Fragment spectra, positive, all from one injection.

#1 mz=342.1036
275.0397 100 C10H11O9+
143.0340 53 C6H7O4+
171.0289 47 C7H7O5+
289.0552 47 C11H13O9+
133.0496 32 C5H9O4+
185.0446 31 C8H9O5+
101.0234 26 C4H5O3+
161.0446 22 C6H9O5+
175.0602 21 C7H11O5+
203.0550 19 C8H11O6+
189.0396 17 C7H9O6+
115.0391 15 C5H7O3+
111.0077 14 C5H3O3+
87.0078 13 C3H3O3+
129.0183 9 C5H5O4+
83.0129 8 C4H3O2+
307.0656 7 C11H15O10+
129.0546 7 C6H9O3+
125.0233 7 C6H5O3+
105.0184 6 C3H5O4+
257.0289 6 C10H9O8+
157.0501 6 C7H9O4+
Call: Ion C11H20NO11+, likely [M+NH4]+ of C11H16O11; structure open. (p = 0.98). Observed at 0.5 min.

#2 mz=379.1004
379.1002 100 C16H20NaO9+ precursor
185.0422 36 C6H10NaO5+
217.0476 11 C10H10NaO4+
214.0496 1
250.0716 1
Call: Ion C16H20NaO9+, likely [M+Na]+ of C16H20O9; structure open. (p = 0.98). Observed at 1.9 min.
Chance of each structure for C16H20O9 [M+Na]+: Feruloyl Hexoside, COc1cc(C=CC(=O)OC2OC(CO)C(O)C(O)C2O)ccc1O: 12%; COc1cc(C=CC(=O)O)ccc1OC1OC(CO)C(O)C(O)C1O: 10%; COc1ccc(C=CC(=O)O)cc1OC1OC(CO)C(O)C(O)C1O: 4%; COc1ccc(C=CC(=O)OC2OC(CO)C(O)C(O)C2O)cc1O: 3%; none of these: 71%

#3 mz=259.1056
241.0949 100 C12H14N2NaO2+
259.1054 93 C12H16N2NaO3+ precursor
152.0318 66 C5H7NNaO3+
214.0839 31 C11H13NNaO2+
242.0804 4
138.0918 4
190.8017 3
Call: Ion C12H16N2NaO3+, likely [M+Na]+ of C12H16N2O3; structure open. Likely class: Carboxylic acids and derivatives. (p = 0.99). Observed at 1.1 min.
Chance of each structure for C12H16N2O3 [M+Na]+: 2-amino-5-(benzylamino)-5-oxopentanoic acid, NC(CCC(=O)NCc1ccccc1)C(=O)O (in silico): 13%; 2-amino-5-(4-methylanilino)-5-oxopentanoic acid, Cc1ccc(NC(=O)CCC(N)C(=O)O)cc1: 12%; none of these: 75%

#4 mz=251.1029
205.0975 100 C11H13N2O2+
84.0810 48 C5H10N+
140.0343 45 C6H6NO3+
251.1028 36 C12H15N2O4+ precursor
130.0863 27 C6H12NO2+
112.0394 21 C5H6NO2+
233.0921 6 C12H13N2O3+
Call: Composition C12H15N2O4+; not identified further. (p = 1.00). Observed at 2.1 min.

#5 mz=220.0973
91.0543 100 C7H7+
220.0972 57 C12H14NO3+ precursor
Call: Composition C12H14NO3+; not identified further. (p = 0.99). Observed at 1.1 min.

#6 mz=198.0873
130.0500 100 C5H8NO3+
88.0394 58 C3H6NO2+
84.0446 30 C4H6NO+
156.0770 14 C6H10N3O2+
110.0713 8 C5H8N3+
112.0393 6 C5H6NO2+
198.0882 4 C8H12N3O3+ precursor
Call: Ion C8H12N3O3+, likely [M+H]+ of C8H11N3O3; structure open. Likely class: Carboxylic acids and derivatives. (p = 0.90). Observed at 0.5 min.
Chance of each structure for C8H11N3O3 [M+H]+: 2-acetamido-3-pyrazol-1-ylpropanoic acid, CC(=O)NC(Cn1cccn1)C(=O)O (in silico): 11%; none of these: 89%

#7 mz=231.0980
231.0977 100 C9H15N2O5+ precursor
195.0765 43 C9H11N2O3+
153.0660 15 C7H9N2O2+
167.0816 7 C8H11N2O2+
149.0712 7 C8H9N2O+
213.0869 6 C9H13N2O4+
177.0662 5 C9H9N2O2+
121.0762 3 C7H9N2+
166.0740 1
Call: Ion C9H15N2O5+, likely [M+H]+ of C9H14N2O5; structure open. (p = 0.90). Observed at 0.5 min.
Chance of each structure for C9H14N2O5 [M+H]+: CC(=O)c1ncc(C(O)C(O)C(O)CO)[nH]1: 42%; OCc1cn2c(n1)C(O)C(O)C(O)C2CO: 9%; none of these: 49%

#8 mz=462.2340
265.1435 100 C15H21O4+
247.1332 31 C15H19O3+
203.1065 17 C13H15O2+
175.0756 12 C11H11O2+
187.1115 11 C13H15O+
217.1225 10 C14H17O2+
201.1277 10 C14H17O+
161.0962 8 C11H13O+
229.1231 8 C15H17O2+
163.0389 8 C9H7O3+
165.0912 8 C10H13O2+
175.1119 8 C12H15O+
135.0807 8 C9H11O+
211.1117 6 C15H15O+
159.0807 6 C11H11O+
199.1122 6 C14H15O+
193.0856 3
235.1331 3
Call: Ion C21H36NO10+, likely [M+NH4]+ of C21H32O10; structure open. Likely class: Prenol lipids. (p = 0.98). Observed at 1.5 min.
Chance of each structure for C21H32O10 [M+NH4]+: dihydrophaseic acid 4-O-glucoside, CC(C=CC1(O)C2(C)COC1(C)CC(OC1OC(CO)C(O)C(O)C1O)C2)=CC(=O)O: 27%; CC1C2(OC3OC(CO)C(O)C(O)C3O)CC34CC(=O)OC3(CC(O)C4C)C1(C)CO2: 5%; none of these: 68%

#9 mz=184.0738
184.0735 100 C5H15NO4P+ precursor
86.0966 53 C5H12N+
124.9999 41 C2H6O4P+
101.9499 23
137.9710 18
113.1073 15
119.9605 12
155.9818 4
160.9870 3
166.0504 3
96.0808 3
98.9843 3 H4O4P+
98.0964 2
139.1228 2
141.1387 2
104.1068 2
Call: [M]+ of C5H15NO4P: Phosphocholine, C[N+](C)(C)CCOP(=O)([O-])O. (p = 0.95). Observed at 0.5 min.
Chance of each structure for C5H14NO4P [M]+: Phosphocholine, C[N+](C)(C)CCOP(=O)([O-])O: 95%; none of these: 5%

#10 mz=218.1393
218.1390 100 C10H20NO4+ precursor
114.0915 29 C6H12NO+
200.1281 27 C10H18NO3+
83.0856 3 C6H11+
87.0442 2 C4H7O2+
110.0964 2 C7H12N+
201.1323 2
97.0886 2
88.1124 2 C5H14N+
172.1529 1
81.0700 1 C6H9+
98.0603 1 C5H8NO+
136.9145 1
80.9728 1
147.8511 1
148.1383 1
Call: Composition C10H20NO4+; not identified further. (p = 0.97). Observed at 1.4 min.

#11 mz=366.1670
91.0543 100 C7H7+
108.0808 72 C7H10N+
237.1237 58 C12H17N2O3+
220.0972 42 C12H14NO3+
191.1177 14 C11H15N2O+
84.0445 14 C4H6NO+
151.1118 9 C10H15O+
130.0498 9 C5H8NO3+
174.0912 7 C11H12NO+
241.0819 6 C10H13N2O5+
Call: Ion C17H24N3O6+, likely [M+H]+ of C17H23N3O6; structure open. Likely class: Carboxylic acids and derivatives. (p = 0.99). Observed at 1.6 min.
Chance of each structure for C17H23N3O6 [M+H]+: NC(CCC(=O)NC(CCC(=O)NCc1ccccc1)C(=O)O)C(=O)O (in silico): 23%; none of these: 77%

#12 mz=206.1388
206.1384 100 C9H20NO4+ precursor
102.0914 50 C5H12NO+
188.1283 43 C9H18NO3+
116.1071 16 C6H14NO+
87.0441 10 C4H7O2+
98.0961 6 C6H12N+
84.0809 2 C5H10N+
116.0522 2
160.0967 2
86.0599 2
120.0664 2
Call: Ion C9H20NO4+, likely [M+H]+ of C9H19NO4; structure open. (p = 0.77). Observed at 0.7 min.

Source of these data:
Source: Cucumis melo
MS platform: Q Exactive
Treatment: Bacillus FZB42
Material: stem 2
Project: bacterized plants
Repository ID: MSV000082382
